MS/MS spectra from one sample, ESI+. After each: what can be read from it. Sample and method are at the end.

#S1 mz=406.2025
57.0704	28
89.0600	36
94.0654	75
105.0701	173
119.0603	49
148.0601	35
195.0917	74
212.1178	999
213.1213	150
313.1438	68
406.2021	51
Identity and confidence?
Ion formula C26H24N5+; adduct and structure open. Class: Benzene and substituted derivatives. It comes off at 2732 s.

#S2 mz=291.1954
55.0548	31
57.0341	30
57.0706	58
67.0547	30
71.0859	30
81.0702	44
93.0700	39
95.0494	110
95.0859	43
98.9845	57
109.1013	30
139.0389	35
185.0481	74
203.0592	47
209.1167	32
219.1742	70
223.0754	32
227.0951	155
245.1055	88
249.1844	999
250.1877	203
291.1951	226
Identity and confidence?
Ion formula C18H27O3+; adduct and structure open. It comes off at 2733 s.

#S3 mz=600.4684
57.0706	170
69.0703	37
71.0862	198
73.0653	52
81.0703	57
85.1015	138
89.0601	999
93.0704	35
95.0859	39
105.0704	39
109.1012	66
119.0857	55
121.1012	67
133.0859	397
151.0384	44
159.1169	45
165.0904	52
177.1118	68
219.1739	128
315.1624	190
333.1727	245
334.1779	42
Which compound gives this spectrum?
Formula C30H62O10, ion [M+NH4]+. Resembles Polidocanol (CCCCCCCCCCCCOCCOCCOCCOCCOCCOCCOCCOCCOCCO) but not peak for peak; possibly an isomer. Branching and double-bond position are not determined by this spectrum. Compound class: Organic oxygen compounds > Organooxygen compounds. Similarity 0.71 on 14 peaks. It comes off at 2734 s.

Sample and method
Species: Nelumbo nucifera
MS platform: Q Exactive
Study design: Lotus leaf (Nelumbinis Folium) was analysed by LC-MS/MS for a GNPS molecular networking workshop.
Method: Q Exactive
Material: leaf
Study: Workshop molecular network
